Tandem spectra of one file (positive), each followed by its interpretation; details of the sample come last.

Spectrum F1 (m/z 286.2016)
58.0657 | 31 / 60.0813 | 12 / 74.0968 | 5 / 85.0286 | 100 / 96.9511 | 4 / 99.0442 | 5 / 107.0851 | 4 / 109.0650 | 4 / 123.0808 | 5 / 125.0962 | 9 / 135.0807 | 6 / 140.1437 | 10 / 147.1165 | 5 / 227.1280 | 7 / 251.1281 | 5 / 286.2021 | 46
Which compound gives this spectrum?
Lipid: CAR 8:1 (C15H27NO4, [M+H]+). The chain is known only by its carbons and double bonds. RT = 3.0 min.
Peak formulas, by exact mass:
m/z 58.0657 C3H8N+
m/z 60.0813 C3H10N+
m/z 74.0968 C4H12N+
m/z 85.0286 C4H5O2+
m/z 99.0442 C5H7O2+ (loss of C10H21NO2)
m/z 107.0851 C8H11+ (loss of C7H17NO4)
m/z 109.0650 C7H9O+ (loss of C8H19NO3)
m/z 123.0808 C8H11O+ (loss of C7H17NO3)
m/z 125.0962 C8H13O+ (loss of C7H15NO3)
m/z 135.0807 C9H11O+ (loss of C6H17NO3)
m/z 140.1437 C9H18N+ (loss of C6H10O4)
m/z 147.1165 C11H15+ (loss of C4H13NO4)
m/z 227.1280 C12H19O4+ (loss of C3H9N)
m/z 286.2021 precursor

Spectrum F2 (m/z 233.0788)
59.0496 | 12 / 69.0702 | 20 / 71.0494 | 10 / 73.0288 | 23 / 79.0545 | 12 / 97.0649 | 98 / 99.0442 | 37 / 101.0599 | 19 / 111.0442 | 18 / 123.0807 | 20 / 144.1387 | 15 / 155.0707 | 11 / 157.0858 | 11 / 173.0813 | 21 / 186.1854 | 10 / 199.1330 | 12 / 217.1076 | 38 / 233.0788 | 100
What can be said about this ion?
Ion C11H14NaO4+, likely [M+Na]+ of C11H14O4; structure open. Class: Benzene and substituted derivatives. This ion alone may not settle the call. Estimated probability 0.91. RT = 3.1 min.
Peak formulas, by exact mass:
m/z 59.0496 C3H7O+ (loss of C8H7NaO3)
m/z 69.0702 C5H9+ (loss of C6H5NaO4)
m/z 71.0494 C4H7O+ (loss of C7H7NaO3)
m/z 73.0288 C3H5O2+ (loss of C8H9NaO2)
m/z 79.0545 C6H7+ (loss of C5H7NaO4)
m/z 97.0649 C6H9O+ (loss of C5H5NaO3)
m/z 99.0442 C5H7O2+ (loss of C6H7NaO2)
m/z 101.0599 C5H9O2+ (loss of C6H5NaO2)
m/z 111.0442 C6H7O2+ (loss of C5H7NaO2)
m/z 123.0807 C8H11O+ (loss of C3H3NaO3)
m/z 155.0707 C8H11O3+ (loss of C3H3NaO)
m/z 157.0858 C8H13O3+ (loss of C3HNaO)
m/z 173.0813 C8H13O4+ (loss of C3HNa)
m/z 233.0788 precursor

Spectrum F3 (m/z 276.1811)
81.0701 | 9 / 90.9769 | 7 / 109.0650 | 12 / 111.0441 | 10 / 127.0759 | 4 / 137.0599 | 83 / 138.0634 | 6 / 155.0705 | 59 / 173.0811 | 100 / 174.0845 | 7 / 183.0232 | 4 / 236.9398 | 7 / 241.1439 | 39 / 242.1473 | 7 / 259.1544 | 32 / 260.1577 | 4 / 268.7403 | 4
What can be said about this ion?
Ion C13H26NO5+, likely [M+NH4]+ of C13H22O5; structure open. Estimated probability 0.98. RT = 3.1 min.
Peak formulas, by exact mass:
m/z 81.0701 C6H9+ (loss of C7H17NO5)
m/z 109.0650 C7H9O+ (loss of C6H17NO4)
m/z 111.0441 C6H7O2+ (loss of C7H19NO3)
m/z 127.0759 C7H11O2+ (loss of C6H15NO3)
m/z 137.0599 C8H9O2+ (loss of C5H17NO3)
m/z 173.0811 C8H13O4+ (loss of C5H13NO)
m/z 241.1439 C13H21O4+ (loss of H2O + NH3)
m/z 259.1544 C13H23O5+ (loss of NH3)

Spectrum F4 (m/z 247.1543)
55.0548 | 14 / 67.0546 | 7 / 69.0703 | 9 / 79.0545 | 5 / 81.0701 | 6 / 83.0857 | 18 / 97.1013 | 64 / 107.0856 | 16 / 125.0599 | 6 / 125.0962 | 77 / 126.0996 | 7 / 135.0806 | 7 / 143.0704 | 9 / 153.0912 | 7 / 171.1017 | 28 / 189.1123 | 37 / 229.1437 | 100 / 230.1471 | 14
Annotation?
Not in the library, but it fragments like Azelaic acid (O=C(O)CCCCCCCC(=O)O) offset by +58.0419 = +C3H6O. Formula C12H22O5, [M+H]+. The formula is firmer than the structure. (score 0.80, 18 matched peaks). RT = 3.2 min.
Peak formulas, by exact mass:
m/z 55.0548 C4H7+ (loss of C8H16O5)
m/z 67.0546 C5H7+ (loss of C7H16O5)
m/z 69.0703 C5H9+ (loss of C7H14O5)
m/z 79.0545 C6H7+ (loss of C6H16O5)
m/z 81.0701 C6H9+ (loss of C6H14O5)
m/z 83.0857 C6H11+ (loss of C6H12O5)
m/z 97.1013 C7H13+ (loss of C5H10O5)
m/z 107.0856 C8H11+ (loss of C4H12O5)
m/z 125.0962 C8H13O+ (loss of C4H10O4)
m/z 135.0806 C9H11O+ (loss of C3H12O4)
m/z 153.0912 C9H13O2+ (loss of C3H10O3)
m/z 171.1017 C9H15O3+ (loss of C3H8O2)
m/z 229.1437 C12H21O4+ (loss of H2O)

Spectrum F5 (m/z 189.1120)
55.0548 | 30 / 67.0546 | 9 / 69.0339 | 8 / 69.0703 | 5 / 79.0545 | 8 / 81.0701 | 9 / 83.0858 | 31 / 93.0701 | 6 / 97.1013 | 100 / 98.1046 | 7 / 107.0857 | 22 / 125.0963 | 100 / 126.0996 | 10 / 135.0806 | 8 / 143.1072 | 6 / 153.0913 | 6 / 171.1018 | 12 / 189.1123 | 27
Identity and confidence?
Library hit: Azelaic acid; C9H16O4; [M+H]+; O=C(O)CCCCCCCC(=O)O. Lipid shorthand: FA 9:1;O2. Compound class: Lipids and lipid-like molecules / Fatty Acyls. May be an in-source fragment of F4. RT = 3.2 min.
Peak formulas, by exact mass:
m/z 55.0548 C4H7+ (loss of C5H10O4)
m/z 67.0546 C5H7+ (loss of C4H10O4)
m/z 69.0339 C4H5O+ (loss of C5H12O3)
m/z 69.0703 C5H9+ (loss of C4H8O4)
m/z 79.0545 C6H7+ (loss of C3H10O4)
m/z 81.0701 C6H9+ (loss of C3H8O4)
m/z 83.0858 C6H11+ (loss of C3H6O4)
m/z 93.0701 C7H9+ (loss of C2H8O4)
m/z 97.1013 C7H13+ (loss of C2H4O4)
m/z 107.0857 C8H11+ (loss of CH6O4)
m/z 125.0963 C8H13O+ (loss of CH2O2 + H2O)
m/z 135.0806 C9H11O+ (loss of 3 H2O)
m/z 143.1072 C8H15O2+ (loss of CH2O2)
m/z 153.0913 C9H13O2+ (loss of 2 H2O)
m/z 171.1018 C9H15O3+ (loss of H2O)
m/z 189.1123 precursor

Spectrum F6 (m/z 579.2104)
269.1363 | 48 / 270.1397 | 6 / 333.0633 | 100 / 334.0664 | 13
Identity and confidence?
Unassigned. RT = 3.2 min

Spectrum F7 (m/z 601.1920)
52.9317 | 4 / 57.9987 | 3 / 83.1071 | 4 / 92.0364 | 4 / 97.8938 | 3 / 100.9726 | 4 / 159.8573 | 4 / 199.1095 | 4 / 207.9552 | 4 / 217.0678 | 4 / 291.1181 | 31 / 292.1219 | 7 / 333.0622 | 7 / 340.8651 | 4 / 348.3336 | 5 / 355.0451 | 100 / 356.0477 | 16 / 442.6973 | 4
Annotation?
No confident match or formula. RT = 3.3 min

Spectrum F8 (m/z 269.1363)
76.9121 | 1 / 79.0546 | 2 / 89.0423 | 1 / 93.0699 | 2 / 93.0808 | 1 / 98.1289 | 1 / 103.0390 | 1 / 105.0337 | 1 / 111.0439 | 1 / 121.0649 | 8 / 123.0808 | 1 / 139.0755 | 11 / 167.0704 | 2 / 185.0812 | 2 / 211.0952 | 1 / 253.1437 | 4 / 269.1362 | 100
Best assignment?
Ion C12H22NaO5+, likely [M+Na]+ of C12H22O5; structure open. This ion alone may not settle the call. Estimated probability 0.93. RT = 3.3 min.
Peak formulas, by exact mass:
m/z 79.0546 C6H7+ (loss of C6H15NaO5)
m/z 93.0699 C7H9+ (loss of C5H13NaO5)
m/z 103.0390 C4H7O3+ (loss of C8H15NaO2)
m/z 105.0337 C7H5O+ (loss of C5H17NaO4)
m/z 111.0439 C6H7O2+ (loss of C6H15NaO3)
m/z 121.0649 C8H9O+ (loss of C4H13NaO4)
m/z 123.0808 C8H11O+ (loss of C4H11NaO4)
m/z 139.0755 C8H11O2+ (loss of C4H11NaO3)
m/z 167.0704 C9H11O3+ (loss of C3H11NaO2)
m/z 185.0812 C9H13O4+ (loss of C3H9NaO)
m/z 211.0952 C9H16NaO4+ (loss of C3H6O)
m/z 269.1362 precursor

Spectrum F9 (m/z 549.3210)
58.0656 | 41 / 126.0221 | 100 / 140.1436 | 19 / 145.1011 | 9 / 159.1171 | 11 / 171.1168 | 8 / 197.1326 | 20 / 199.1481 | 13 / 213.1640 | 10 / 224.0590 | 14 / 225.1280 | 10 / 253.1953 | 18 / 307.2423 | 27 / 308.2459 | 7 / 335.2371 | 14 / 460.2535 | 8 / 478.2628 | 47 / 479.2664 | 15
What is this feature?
Ion C26H49N2O8S+, likely [M+NH4]+ of C26H45NO8S; structure open. Class: Steroids and steroid derivatives. Estimated probability 0.97. RT = 3.4 min.
Peak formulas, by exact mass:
m/z 58.0656 C3H8N+
m/z 126.0221 C2H8NO3S+
m/z 140.1436 C9H18N+
m/z 145.1011 C11H13+
m/z 159.1171 C12H15+
m/z 171.1168 C13H15+
m/z 197.1326 C15H17+
m/z 199.1481 C15H19+
m/z 213.1640 C16H21+
m/z 224.0590 C7H14NO5S+
m/z 253.1953 C19H25+
m/z 460.2535 C26H38NO4S+ (loss of H11NO4)
m/z 478.2628 C26H40NO5S+ (loss of H9NO3)

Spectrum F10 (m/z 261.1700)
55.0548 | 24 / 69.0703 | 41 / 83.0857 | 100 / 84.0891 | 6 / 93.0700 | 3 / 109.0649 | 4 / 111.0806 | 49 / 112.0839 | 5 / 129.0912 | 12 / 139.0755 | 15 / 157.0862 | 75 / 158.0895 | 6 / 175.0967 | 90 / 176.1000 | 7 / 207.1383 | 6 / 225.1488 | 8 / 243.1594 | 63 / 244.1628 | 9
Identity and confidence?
Ion C13H25O5+, likely [M+H]+ of C13H24O5; structure open. Class: Hydroxy acids and derivatives. Estimated probability 1.00. RT = 3.5 min.
Peak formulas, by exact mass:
m/z 55.0548 C4H7+
m/z 69.0703 C5H9+ (loss of C8H16O5)
m/z 83.0857 C6H11+ (loss of C7H14O5)
m/z 111.0806 C7H11O+ (loss of C6H14O4)
m/z 129.0912 C7H13O2+ (loss of C6H12O3)
m/z 139.0755 C8H11O2+ (loss of C5H14O3)
m/z 157.0862 C8H13O3+ (loss of C5H12O2)
m/z 175.0967 C8H15O4+ (loss of C5H10O)
m/z 207.1383 C13H19O2+ (loss of 3 H2O)
m/z 225.1488 C13H21O3+ (loss of 2 H2O)
m/z 243.1594 C13H23O4+ (loss of H2O)
Structure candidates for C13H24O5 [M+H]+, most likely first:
CC(C)(CO)COC(=O)CCCCCCC(=O)O (in silico) 12%
8-(5-hydroxypentoxy)-8-oxooctanoic acid, O=C(O)CCCCCCC(=O)OCCCCCO 6%
something else 82%

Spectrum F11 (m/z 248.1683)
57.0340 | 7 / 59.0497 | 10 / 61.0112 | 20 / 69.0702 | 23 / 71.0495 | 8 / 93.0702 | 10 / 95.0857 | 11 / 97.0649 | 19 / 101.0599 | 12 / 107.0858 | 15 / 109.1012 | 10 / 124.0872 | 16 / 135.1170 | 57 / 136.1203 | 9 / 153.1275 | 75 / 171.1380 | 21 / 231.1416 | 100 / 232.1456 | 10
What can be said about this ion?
The ion is C12H26NO2S+. Estimated probability 0.98. RT = 3.5 min.
Peak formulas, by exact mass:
m/z 57.0340 C3H5O+ (loss of C9H21NOS)
m/z 59.0497 C3H7O+ (loss of C9H19NOS)
m/z 61.0112 C2H5S+ (loss of C10H21NO2)
m/z 69.0702 C5H9+ (loss of C7H17NO2S)
m/z 71.0495 C4H7O+ (loss of C8H19NOS)
m/z 93.0702 C7H9+ (loss of C5H17NO2S)
m/z 95.0857 C7H11+ (loss of C5H15NO2S)
m/z 97.0649 C6H9O+ (loss of C6H17NOS)
m/z 101.0599 C5H9O2+ (loss of C7H17NS)
m/z 107.0858 C8H11+ (loss of C4H15NO2S)
m/z 109.1012 C8H13+ (loss of C4H13NO2S)
m/z 135.1170 C10H15+ (loss of C2H11NO2S)
m/z 153.1275 C10H17O+ (loss of C2H9NOS)
m/z 171.1380 C10H19O2+ (loss of C2H7NS)
m/z 231.1416 C12H23O2S+ (loss of NH3)

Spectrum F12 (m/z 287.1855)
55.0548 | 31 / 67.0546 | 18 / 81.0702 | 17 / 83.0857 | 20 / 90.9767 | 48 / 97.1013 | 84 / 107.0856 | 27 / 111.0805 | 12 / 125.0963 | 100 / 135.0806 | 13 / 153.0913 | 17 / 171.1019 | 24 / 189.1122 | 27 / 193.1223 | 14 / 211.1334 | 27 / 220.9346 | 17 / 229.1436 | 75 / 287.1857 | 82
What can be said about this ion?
Best ion formula, uncertain: C15H27O5+. Estimated probability 0.76. RT = 3.5 min.
Peak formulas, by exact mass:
m/z 55.0548 C4H7+
m/z 67.0546 C5H7+
m/z 81.0702 C6H9+
m/z 83.0857 C6H11+
m/z 97.1013 C7H13+ (loss of C8H14O5)
m/z 107.0856 C8H11+ (loss of C7H16O5)
m/z 111.0805 C7H11O+ (loss of C8H16O4)
m/z 125.0963 C8H13O+ (loss of C7H14O4)
m/z 135.0806 C9H11O+ (loss of C6H16O4)
m/z 153.0913 C9H13O2+ (loss of C6H14O3)
m/z 171.1019 C9H15O3+ (loss of C6H12O2)
m/z 189.1122 C9H17O4+ (loss of C6H10O)
m/z 193.1223 C12H17O2+ (loss of C3H10O3)
m/z 211.1334 C12H19O3+ (loss of C3H8O2)
m/z 229.1436 C12H21O4+ (loss of C3H6O)
m/z 287.1857 precursor

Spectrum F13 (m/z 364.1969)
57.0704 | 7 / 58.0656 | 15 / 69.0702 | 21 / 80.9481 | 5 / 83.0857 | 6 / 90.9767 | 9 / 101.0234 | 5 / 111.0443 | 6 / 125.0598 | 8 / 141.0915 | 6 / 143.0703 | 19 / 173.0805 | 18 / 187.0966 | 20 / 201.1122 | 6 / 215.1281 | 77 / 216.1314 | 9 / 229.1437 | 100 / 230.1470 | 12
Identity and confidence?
Ion C16H30NO8+, likely [M+NH4]+ of C16H26O8; structure open. Estimated probability 0.93. RT = 3.5 min.
Peak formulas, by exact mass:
m/z 57.0704 C4H9+
m/z 69.0702 C5H9+
m/z 83.0857 C6H11+
m/z 101.0234 C4H5O3+
m/z 111.0443 C6H7O2+
m/z 125.0598 C7H9O2+
m/z 141.0915 C8H13O2+
m/z 143.0703 C7H11O3+
m/z 173.0805 C8H13O4+ (loss of C8H17NO4)
m/z 187.0966 C9H15O4+ (loss of C7H15NO4)
m/z 201.1122 C10H17O4+ (loss of C6H13NO4)
m/z 215.1281 C11H19O4+ (loss of C5H11NO4)
m/z 229.1437 C12H21O4+ (loss of C4H9NO4)

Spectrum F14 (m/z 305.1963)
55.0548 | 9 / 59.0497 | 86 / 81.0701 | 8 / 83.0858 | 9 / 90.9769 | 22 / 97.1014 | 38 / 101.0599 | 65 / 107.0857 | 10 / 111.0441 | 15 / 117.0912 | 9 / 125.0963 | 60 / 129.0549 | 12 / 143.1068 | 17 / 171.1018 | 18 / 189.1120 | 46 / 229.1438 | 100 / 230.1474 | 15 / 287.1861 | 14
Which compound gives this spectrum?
Ion C15H29O6+, likely [M+H]+ of C15H28O6; structure open. Estimated probability 0.98. RT = 3.6 min.
Peak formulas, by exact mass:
m/z 55.0548 C4H7+
m/z 59.0497 C3H7O+
m/z 81.0701 C6H9+
m/z 83.0858 C6H11+
m/z 97.1014 C7H13+
m/z 101.0599 C5H9O2+
m/z 107.0857 C8H11+ (loss of C7H18O6)
m/z 111.0441 C6H7O2+ (loss of C9H22O4)
m/z 117.0912 C6H13O2+ (loss of C9H16O4)
m/z 125.0963 C8H13O+ (loss of C7H16O5)
m/z 129.0549 C6H9O3+ (loss of C9H20O3)
m/z 143.1068 C8H15O2+ (loss of C7H14O4)
m/z 171.1018 C9H15O3+ (loss of C6H14O3)
m/z 189.1120 C9H17O4+ (loss of C6H12O2)
m/z 229.1438 C12H21O4+ (loss of C3H8O2)
m/z 287.1861 C15H27O5+ (loss of H2O)
Structure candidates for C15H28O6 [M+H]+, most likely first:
9-[2-(2-hydroxypropoxy)propoxy]-9-oxononanoic acid, CC(O)COC(C)COC(=O)CCCCCCCC(=O)O 5%
bis(3-hydroxypropyl) nonanedioate, O=C(CCCCCCCC(=O)OCCCO)OCCCO 4%
bis(2-hydroxypropyl) nonanedioate, CC(O)COC(=O)CCCCCCCC(=O)OCC(C)O 3%
something else 88%

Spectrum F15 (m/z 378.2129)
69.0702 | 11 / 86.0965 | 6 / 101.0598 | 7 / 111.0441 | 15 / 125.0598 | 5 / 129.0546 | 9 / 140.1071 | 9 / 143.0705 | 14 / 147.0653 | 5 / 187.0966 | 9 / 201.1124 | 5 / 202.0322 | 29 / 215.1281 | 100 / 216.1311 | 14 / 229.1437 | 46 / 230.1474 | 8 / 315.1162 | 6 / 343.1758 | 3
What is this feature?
Ion C17H32NO8+, likely [M+NH4]+ of C17H28O8; structure open. Class: Carboxylic acids and derivatives. Estimated probability 0.96. RT = 3.7 min.
Peak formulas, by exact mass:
m/z 69.0702 C5H9+
m/z 101.0598 C5H9O2+
m/z 111.0441 C6H7O2+
m/z 125.0598 C7H9O2+
m/z 129.0546 C6H9O3+
m/z 143.0705 C7H11O3+
m/z 147.0653 C6H11O4+
m/z 187.0966 C9H15O4+ (loss of C8H17NO4)
m/z 201.1124 C10H17O4+ (loss of C7H15NO4)
m/z 215.1281 C11H19O4+ (loss of C6H13NO4)
m/z 229.1437 C12H21O4+ (loss of C5H11NO4)
Structure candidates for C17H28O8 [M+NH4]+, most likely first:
CC(C)(COC(=O)CCCCC(=O)O)COC(=O)CCCCC(=O)O 30%
6-[3-(5-carboxypentanoyloxy)pentoxy]-6-oxohexanoic acid, CCC(CCOC(=O)CCCCC(=O)O)OC(=O)CCCCC(=O)O 5%
6-[2-(5-carboxypentanoyloxy)pentoxy]-6-oxohexanoic acid, CCCC(COC(=O)CCCCC(=O)O)OC(=O)CCCCC(=O)O 3%
something else 62%

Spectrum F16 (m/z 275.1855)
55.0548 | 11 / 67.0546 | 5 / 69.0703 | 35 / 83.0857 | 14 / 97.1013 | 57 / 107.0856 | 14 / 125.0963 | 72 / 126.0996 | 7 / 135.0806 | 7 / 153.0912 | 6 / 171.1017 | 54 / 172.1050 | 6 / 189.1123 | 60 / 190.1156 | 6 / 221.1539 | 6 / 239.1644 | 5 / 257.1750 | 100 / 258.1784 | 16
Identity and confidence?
Ion C14H27O5+, likely [M+H]+ of C14H26O5; structure open. Class: Hydroxy acids and derivatives. Estimated probability 0.99. RT = 3.7 min.
Peak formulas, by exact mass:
m/z 55.0548 C4H7+
m/z 67.0546 C5H7+
m/z 69.0703 C5H9+
m/z 83.0857 C6H11+ (loss of C8H16O5)
m/z 97.1013 C7H13+ (loss of C7H14O5)
m/z 107.0856 C8H11+ (loss of C6H16O5)
m/z 125.0963 C8H13O+ (loss of C6H14O4)
m/z 135.0806 C9H11O+ (loss of C5H16O4)
m/z 171.1017 C9H15O3+ (loss of C5H12O2)
m/z 189.1123 C9H17O4+ (loss of C5H10O)
m/z 221.1539 C14H21O2+ (loss of 3 H2O)
m/z 239.1644 C14H23O3+ (loss of 2 H2O)
m/z 257.1750 C14H25O4+ (loss of H2O)
Structure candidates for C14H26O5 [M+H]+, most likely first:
neopentyl glycol azelate, CC(C)(CO)COC(=O)CCCCCCCC(=O)O 30%
9-(5-hydroxypentoxy)-9-oxononanoic acid, O=C(O)CCCCCCCC(=O)OCCCCCO 9%
something else 61%

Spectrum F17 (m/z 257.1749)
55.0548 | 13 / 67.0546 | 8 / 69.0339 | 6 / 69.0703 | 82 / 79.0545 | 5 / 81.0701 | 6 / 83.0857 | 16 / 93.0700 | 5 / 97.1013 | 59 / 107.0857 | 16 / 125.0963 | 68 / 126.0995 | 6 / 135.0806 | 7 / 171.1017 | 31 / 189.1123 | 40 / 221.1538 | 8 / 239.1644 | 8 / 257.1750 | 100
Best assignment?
The ion is C14H25O4+. Estimated probability 1.00. RT = 3.7 min.
Peak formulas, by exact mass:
m/z 55.0548 C4H7+
m/z 67.0546 C5H7+ (loss of C9H18O4)
m/z 69.0339 C4H5O+ (loss of C10H20O3)
m/z 69.0703 C5H9+ (loss of C9H16O4)
m/z 79.0545 C6H7+ (loss of C8H18O4)
m/z 81.0701 C6H9+ (loss of C8H16O4)
m/z 83.0857 C6H11+ (loss of C8H14O4)
m/z 93.0700 C7H9+ (loss of C7H16O4)
m/z 97.1013 C7H13+ (loss of C7H12O4)
m/z 107.0857 C8H11+ (loss of C6H14O4)
m/z 125.0963 C8H13O+ (loss of C6H12O3)
m/z 135.0806 C9H11O+ (loss of C5H14O3)
m/z 171.1017 C9H15O3+ (loss of C5H10O)
m/z 189.1123 C9H17O4+ (loss of C5H8)
m/z 221.1538 C14H21O2+ (loss of 2 H2O)
m/z 239.1644 C14H23O3+ (loss of H2O)
m/z 257.1750 precursor

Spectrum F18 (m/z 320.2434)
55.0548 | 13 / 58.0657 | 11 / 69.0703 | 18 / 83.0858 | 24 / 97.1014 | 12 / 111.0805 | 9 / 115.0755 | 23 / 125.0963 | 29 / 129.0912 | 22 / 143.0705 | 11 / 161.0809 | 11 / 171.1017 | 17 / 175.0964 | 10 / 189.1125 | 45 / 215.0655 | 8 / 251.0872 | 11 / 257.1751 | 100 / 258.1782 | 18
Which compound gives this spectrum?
Ion C16H34NO5+, likely [M+NH4]+ of C16H30O5; structure open. Estimated probability 0.91. RT = 3.7 min.
Peak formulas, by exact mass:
m/z 55.0548 C4H7+
m/z 69.0703 C5H9+
m/z 83.0858 C6H11+
m/z 97.1014 C7H13+
m/z 111.0805 C7H11O+
m/z 115.0755 C6H11O2+
m/z 125.0963 C8H13O+ (loss of C8H21NO4)
m/z 129.0912 C7H13O2+ (loss of C9H21NO3)
m/z 143.0705 C7H11O3+ (loss of C9H23NO2)
m/z 161.0809 C7H13O4+ (loss of C9H21NO)
m/z 171.1017 C9H15O3+ (loss of C7H19NO2)
m/z 175.0964 C8H15O4+ (loss of C8H19NO)
m/z 189.1125 C9H17O4+ (loss of C7H17NO)
m/z 257.1751 C14H25O4+ (loss of C2H9NO)
Structure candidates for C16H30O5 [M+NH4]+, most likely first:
Gemcabene, CC(C)(CCCCOCCCCC(C)(C)C(=O)O)C(=O)O 14%
O=C(O)CCCCCCCC(=O)OCCCCCCCO (in silico) 7%
something else 79%

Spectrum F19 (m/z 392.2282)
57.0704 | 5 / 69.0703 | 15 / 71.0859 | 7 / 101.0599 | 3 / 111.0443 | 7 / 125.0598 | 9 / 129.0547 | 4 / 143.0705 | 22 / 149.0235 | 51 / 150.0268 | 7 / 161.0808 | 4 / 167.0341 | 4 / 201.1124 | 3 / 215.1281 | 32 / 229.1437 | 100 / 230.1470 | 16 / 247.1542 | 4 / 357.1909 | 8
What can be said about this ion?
Ion C18H34NO8+, likely [M+NH4]+ of C18H30O8; structure open. Class: Carboxylic acids and derivatives. Estimated probability 0.98. RT = 3.8 min.
Peak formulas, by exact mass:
m/z 57.0704 C4H9+
m/z 69.0703 C5H9+
m/z 71.0859 C5H11+
m/z 111.0443 C6H7O2+
m/z 125.0598 C7H9O2+
m/z 129.0547 C6H9O3+
m/z 143.0705 C7H11O3+
m/z 149.0235 C8H5O3+
m/z 167.0341 C8H7O4+
m/z 215.1281 C11H19O4+ (loss of C7H15NO4)
m/z 229.1437 C12H21O4+ (loss of C6H13NO4)
m/z 247.1542 C12H23O5+ (loss of C6H11NO3)
m/z 357.1909 C18H29O7+ (loss of H2O + NH3)
Structure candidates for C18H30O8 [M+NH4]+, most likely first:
CC(C)(COC(=O)CCCCCC(=O)O)COC(=O)CCCCC(=O)O (in silico) 17%
CC(CCOC(=O)CCCCC(=O)O)CCOC(=O)CCCCC(=O)O 3%
something else 80%

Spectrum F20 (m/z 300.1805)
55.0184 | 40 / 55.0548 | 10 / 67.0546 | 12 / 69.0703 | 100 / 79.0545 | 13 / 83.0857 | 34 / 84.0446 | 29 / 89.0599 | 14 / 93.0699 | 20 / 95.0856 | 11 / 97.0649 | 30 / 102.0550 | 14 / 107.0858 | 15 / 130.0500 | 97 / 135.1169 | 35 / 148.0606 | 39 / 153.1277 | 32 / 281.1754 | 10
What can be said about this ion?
The ion is C15H26NO5+. Class: Carboxylic acids and derivatives. Estimated probability 1.00. RT = 3.8 min.
Peak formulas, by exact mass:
m/z 55.0184 C3H3O+
m/z 55.0548 C4H7+
m/z 67.0546 C5H7+
m/z 69.0703 C5H9+
m/z 79.0545 C6H7+
m/z 83.0857 C6H11+
m/z 84.0446 C4H6NO+
m/z 89.0599 C4H9O2+
m/z 93.0699 C7H9+
m/z 95.0856 C7H11+
m/z 97.0649 C6H9O+
m/z 102.0550 C4H8NO2+ (loss of C11H18O3)
m/z 107.0858 C8H11+ (loss of C7H15NO5)
m/z 130.0500 C5H8NO3+ (loss of C10H18O2)
m/z 135.1169 C10H15+ (loss of C5H11NO5)
m/z 148.0606 C5H10NO4+ (loss of C10H16O)
m/z 153.1277 C10H17O+ (loss of C5H9NO4)

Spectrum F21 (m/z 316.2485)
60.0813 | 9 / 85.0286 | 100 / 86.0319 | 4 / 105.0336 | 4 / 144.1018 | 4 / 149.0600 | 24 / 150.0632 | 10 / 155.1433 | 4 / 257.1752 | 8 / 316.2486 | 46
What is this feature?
Lipid: CAR 10:0 (C17H33NO4, [M+H]+). RT = 3.9 min.
Peak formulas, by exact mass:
m/z 60.0813 C3H10N+
m/z 85.0286 C4H5O2+
m/z 149.0600 C9H9O2+ (loss of C8H25NO2)
m/z 257.1752 C14H25O4+ (loss of C3H9N)
m/z 316.2486 precursor

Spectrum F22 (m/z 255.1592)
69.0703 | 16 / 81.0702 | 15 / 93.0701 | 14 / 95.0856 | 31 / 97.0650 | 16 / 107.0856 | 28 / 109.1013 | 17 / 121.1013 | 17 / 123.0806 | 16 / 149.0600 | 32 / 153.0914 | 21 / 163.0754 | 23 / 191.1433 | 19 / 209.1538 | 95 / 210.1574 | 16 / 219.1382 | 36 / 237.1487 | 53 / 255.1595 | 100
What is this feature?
Ion C14H23O4+, likely [M+H]+ of C14H22O4; structure open. Estimated probability 0.95. RT = 3.9 min.
Peak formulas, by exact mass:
m/z 69.0703 C5H9+ (loss of C9H14O4)
m/z 81.0702 C6H9+ (loss of C8H14O4)
m/z 93.0701 C7H9+ (loss of C7H14O4)
m/z 95.0856 C7H11+ (loss of C7H12O4)
m/z 97.0650 C6H9O+ (loss of C8H14O3)
m/z 107.0856 C8H11+ (loss of C6H12O4)
m/z 109.1013 C8H13+ (loss of C6H10O4)
m/z 121.1013 C9H13+ (loss of C5H10O4)
m/z 123.0806 C8H11O+ (loss of C6H12O3)
m/z 153.0914 C9H13O2+ (loss of C5H10O2)
m/z 191.1433 C13H19O+ (loss of CH2O2 + H2O)
m/z 209.1538 C13H21O2+ (loss of CH2O2)
m/z 219.1382 C14H19O2+ (loss of 2 H2O)
m/z 237.1487 C14H21O3+ (loss of H2O)
m/z 255.1595 precursor
Structure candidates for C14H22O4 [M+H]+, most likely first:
4-methyl-2-octyl-5-oxo-2H-furan-3-carboxylic acid, CCCCCCCCC1OC(=O)C(C)=C1C(=O)O 19%
something else 81%

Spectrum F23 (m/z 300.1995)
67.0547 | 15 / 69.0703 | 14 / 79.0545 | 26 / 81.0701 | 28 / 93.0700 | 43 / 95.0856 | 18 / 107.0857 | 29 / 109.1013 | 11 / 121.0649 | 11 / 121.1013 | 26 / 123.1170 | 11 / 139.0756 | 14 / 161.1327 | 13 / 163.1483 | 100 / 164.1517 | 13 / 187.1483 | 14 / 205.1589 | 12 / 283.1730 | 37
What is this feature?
The ion is C16H30NO2S+. Estimated probability 0.93. RT = 4.0 min.
Peak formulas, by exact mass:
m/z 67.0547 C5H7+
m/z 69.0703 C5H9+
m/z 79.0545 C6H7+
m/z 81.0701 C6H9+
m/z 93.0700 C7H9+
m/z 95.0856 C7H11+
m/z 107.0857 C8H11+ (loss of C8H19NO2S)
m/z 109.1013 C8H13+ (loss of C8H17NO2S)
m/z 121.0649 C8H9O+ (loss of C8H21NOS)
m/z 121.1013 C9H13+ (loss of C7H17NO2S)
m/z 123.1170 C9H15+ (loss of C7H15NO2S)
m/z 139.0756 C8H11O2+ (loss of C8H19NS)
m/z 161.1327 C12H17+ (loss of C4H13NO2S)
m/z 163.1483 C12H19+ (loss of C4H11NO2S)
m/z 187.1483 C14H19+ (loss of C2H11NO2S)
m/z 205.1589 C14H21O+ (loss of C2H9NOS)
m/z 283.1730 C16H27O2S+ (loss of NH3)

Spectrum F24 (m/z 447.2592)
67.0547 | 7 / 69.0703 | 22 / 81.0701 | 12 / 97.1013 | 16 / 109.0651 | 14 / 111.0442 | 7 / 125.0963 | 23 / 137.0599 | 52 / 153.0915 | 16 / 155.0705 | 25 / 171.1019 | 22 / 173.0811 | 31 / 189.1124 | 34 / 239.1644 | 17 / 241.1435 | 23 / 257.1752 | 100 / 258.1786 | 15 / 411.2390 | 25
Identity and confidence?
Ion C22H39O9+, likely [M+H]+ of C22H38O9; structure open. Estimated probability 0.94. RT = 4.0 min.
Peak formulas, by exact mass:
m/z 67.0547 C5H7+
m/z 69.0703 C5H9+
m/z 81.0701 C6H9+
m/z 97.1013 C7H13+
m/z 109.0651 C7H9O+
m/z 111.0442 C6H7O2+
m/z 125.0963 C8H13O+
m/z 137.0599 C8H9O2+
m/z 153.0915 C9H13O2+
m/z 155.0705 C8H11O3+
m/z 171.1019 C9H15O3+
m/z 173.0811 C8H13O4+
m/z 189.1124 C9H17O4+
m/z 239.1644 C14H23O3+
m/z 241.1435 C13H21O4+
m/z 257.1752 C14H25O4+ (loss of C8H14O5)
m/z 411.2390 C22H35O7+ (loss of 2 H2O)

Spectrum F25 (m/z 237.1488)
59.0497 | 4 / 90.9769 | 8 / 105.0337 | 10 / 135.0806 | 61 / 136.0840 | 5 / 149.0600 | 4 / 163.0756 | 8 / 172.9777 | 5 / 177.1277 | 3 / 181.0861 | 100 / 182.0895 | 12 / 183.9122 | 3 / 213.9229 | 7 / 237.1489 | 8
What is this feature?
Ion C14H21O3+, likely [M+H]+ of C14H20O3; structure open. Estimated probability 0.95. RT = 4.0 min.
Peak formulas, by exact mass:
m/z 59.0497 C3H7O+ (loss of C11H14O2)
m/z 105.0337 C7H5O+ (loss of C7H16O2)
m/z 135.0806 C9H11O+ (loss of C5H10O2)
m/z 163.0756 C10H11O2+ (loss of C4H10O)
m/z 181.0861 C10H13O3+ (loss of C4H8)
m/z 237.1489 precursor

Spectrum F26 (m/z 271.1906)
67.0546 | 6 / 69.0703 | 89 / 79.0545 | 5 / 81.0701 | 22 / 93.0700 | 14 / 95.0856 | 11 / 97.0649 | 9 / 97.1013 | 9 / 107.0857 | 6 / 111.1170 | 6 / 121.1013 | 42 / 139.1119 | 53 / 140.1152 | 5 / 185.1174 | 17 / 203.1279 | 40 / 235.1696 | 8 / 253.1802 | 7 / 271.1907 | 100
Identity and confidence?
The ion is C15H27O4+. Estimated probability 1.00. RT = 4.0 min.
Peak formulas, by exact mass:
m/z 67.0546 C5H7+
m/z 69.0703 C5H9+
m/z 79.0545 C6H7+ (loss of C9H20O4)
m/z 81.0701 C6H9+ (loss of C9H18O4)
m/z 93.0700 C7H9+ (loss of C8H18O4)
m/z 95.0856 C7H11+ (loss of C8H16O4)
m/z 97.0649 C6H9O+ (loss of C9H18O3)
m/z 97.1013 C7H13+ (loss of C8H14O4)
m/z 107.0857 C8H11+ (loss of C7H16O4)
m/z 111.1170 C8H15+ (loss of C7H12O4)
m/z 121.1013 C9H13+ (loss of C6H14O4)
m/z 139.1119 C9H15O+ (loss of C6H12O3)
m/z 185.1174 C10H17O3+ (loss of C5H10O)
m/z 203.1279 C10H19O4+ (loss of C5H8)
m/z 235.1696 C15H23O2+ (loss of 2 H2O)
m/z 253.1802 C15H25O3+ (loss of H2O)
m/z 271.1907 precursor

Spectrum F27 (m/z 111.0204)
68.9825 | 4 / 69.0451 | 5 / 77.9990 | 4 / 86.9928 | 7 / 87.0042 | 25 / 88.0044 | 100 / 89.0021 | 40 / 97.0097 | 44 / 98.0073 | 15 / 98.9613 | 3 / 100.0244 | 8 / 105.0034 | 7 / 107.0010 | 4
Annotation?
No annotation. RT = 4.1 min

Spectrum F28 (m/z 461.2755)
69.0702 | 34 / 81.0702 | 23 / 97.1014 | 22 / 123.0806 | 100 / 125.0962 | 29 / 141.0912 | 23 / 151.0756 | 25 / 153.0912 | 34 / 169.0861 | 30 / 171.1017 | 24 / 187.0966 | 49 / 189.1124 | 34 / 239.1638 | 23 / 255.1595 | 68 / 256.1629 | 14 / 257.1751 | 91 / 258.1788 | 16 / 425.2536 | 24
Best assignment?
Ion C23H41O9+, likely [M+H]+ of C23H40O9; structure open. Estimated probability 0.93. RT = 4.1 min.
Peak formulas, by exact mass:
m/z 69.0702 C5H9+
m/z 81.0702 C6H9+
m/z 97.1014 C7H13+
m/z 123.0806 C8H11O+
m/z 125.0962 C8H13O+
m/z 141.0912 C8H13O2+
m/z 151.0756 C9H11O2+
m/z 153.0912 C9H13O2+
m/z 169.0861 C9H13O3+
m/z 171.1017 C9H15O3+
m/z 187.0966 C9H15O4+
m/z 189.1124 C9H17O4+
m/z 239.1638 C14H23O3+
m/z 255.1595 C14H23O4+
m/z 257.1751 C14H25O4+
m/z 425.2536 C23H37O7+ (loss of 2 H2O)

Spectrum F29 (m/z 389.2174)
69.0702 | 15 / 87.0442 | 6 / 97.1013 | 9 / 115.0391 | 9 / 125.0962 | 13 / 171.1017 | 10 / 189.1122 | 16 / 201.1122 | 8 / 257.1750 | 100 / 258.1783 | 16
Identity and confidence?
Ion C19H33O8+, likely [M+H]+ of C19H32O8; structure open. Class: Fatty Acyls. Estimated probability 0.96. RT = 4.1 min.
Peak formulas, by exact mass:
m/z 69.0702 C5H9+
m/z 87.0442 C4H7O2+
m/z 97.1013 C7H13+
m/z 115.0391 C5H7O3+
m/z 125.0962 C8H13O+
m/z 171.1017 C9H15O3+
m/z 189.1122 C9H17O4+
m/z 201.1122 C10H17O4+ (loss of C9H16O4)
m/z 257.1750 C14H25O4+ (loss of C5H8O4)
Structure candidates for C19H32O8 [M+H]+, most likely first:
CC(C)(COC(=O)CCCCCCCC(=O)O)COC(=O)CCCC(=O)O (in silico) 17%
something else 83%

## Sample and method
Organism or sample type: Mus musculus
MS platform: Q Exactive
Sample: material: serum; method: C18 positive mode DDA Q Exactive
Dataset: Maternal Infant Mouse Antibiotics
